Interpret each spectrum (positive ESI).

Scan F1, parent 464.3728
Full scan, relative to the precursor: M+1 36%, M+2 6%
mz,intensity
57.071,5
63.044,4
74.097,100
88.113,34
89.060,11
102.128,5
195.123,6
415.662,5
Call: Ion formula C28H50NO4+; adduct and structure open. (p = 0.96). Retention time: 142 s. Energy setting: 30.
Fragment ions: 57.071 C4H9+; 74.097 C4H12N+; 88.113 C5H14N+; 102.128 C6H16N+

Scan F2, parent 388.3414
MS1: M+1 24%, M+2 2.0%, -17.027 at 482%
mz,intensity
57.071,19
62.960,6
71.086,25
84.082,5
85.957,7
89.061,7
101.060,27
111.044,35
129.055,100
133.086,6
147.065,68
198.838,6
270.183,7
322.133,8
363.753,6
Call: Ion formula C22H46NO4+; adduct and structure open. Class: Fatty Acyls. (p = 1.00). Retention time: 145 s. Energy setting: 30.
Fragment ions: 57.071 C4H9+; 71.086 C5H11+; 101.060 C5H9O2+; 111.044 C6H7O2+; 129.055 C6H9O3+; 147.065 C6H11O4+

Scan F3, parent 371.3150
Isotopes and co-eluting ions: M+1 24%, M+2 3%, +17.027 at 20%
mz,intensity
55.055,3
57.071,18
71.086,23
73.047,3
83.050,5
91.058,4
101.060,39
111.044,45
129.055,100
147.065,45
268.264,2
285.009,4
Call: Neutral formula C22H42O4 ([M+H]+); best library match Di(2-ethylhexyl) adipate, SMILES C(CCCC(=O)OCC(CC)CCCC)C(=O)OCC(CC)CCCC. (Lipids and lipid-like molecules / Fatty Acyls). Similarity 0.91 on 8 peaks. Retention time: 147 s. Energy setting: 30.
Fragment ions: 55.055 C4H7+; 57.071 C4H9+ (*CCCC); 71.086 C5H11+; 83.050 C5H7O+; 101.060 C5H9O2+; 111.044 C6H7O2+; 129.055 C6H9O3+; 147.065 C6H11O4+

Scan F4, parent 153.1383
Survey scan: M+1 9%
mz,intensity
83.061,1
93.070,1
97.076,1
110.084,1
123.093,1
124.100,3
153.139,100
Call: Ion formula C9H17N2+; adduct and structure open. (p = 0.97). Retention time: 151 s. Energy setting: 30.
Fragment ions: 83.061 C4H7N2+ (C5H10 lost); 93.070 C7H9+ (C2H8N2 lost); 97.076 C5H9N2+ (C4H8 lost); 123.093 C7H11N2+ (C2H6 lost); 153.139 C9H17N2+ (precursor)

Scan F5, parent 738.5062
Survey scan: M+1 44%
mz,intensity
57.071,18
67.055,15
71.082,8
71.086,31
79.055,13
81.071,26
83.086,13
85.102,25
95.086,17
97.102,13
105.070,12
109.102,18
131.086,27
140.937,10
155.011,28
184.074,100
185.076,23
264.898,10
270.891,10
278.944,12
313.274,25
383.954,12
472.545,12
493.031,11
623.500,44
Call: Tentative composition C41H73NO8P+. Class: Glycerophospholipids. (p = 0.84). Retention time: 152 s. Energy setting: 30.
Fragment ions: 57.071 C4H9+; 67.055 C5H7+; 71.086 C5H11+; 79.055 C6H7+; 81.071 C6H9+; 83.086 C6H11+; 85.102 C6H13+; 95.086 C7H11+; 97.102 C7H13+; 105.070 C8H9+; 109.102 C8H13+; 131.086 C10H11+; 155.011 C3H8O5P+; 184.074 C5H15NO4P+

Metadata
Source: Homo sapiens
Mass spectrometer: Thermo Q Exactive Orbitrap
Material: whole blood
Clinical group: maple syrup urine disease
Method: reversed-phase C18, positive mode
Extract: methanol
Sample metadata: disease state: MSUD; chromatography: Reversed phase; Phenomenex Kinetex C18 (30 x 2.1mm,1.7um)
Dataset: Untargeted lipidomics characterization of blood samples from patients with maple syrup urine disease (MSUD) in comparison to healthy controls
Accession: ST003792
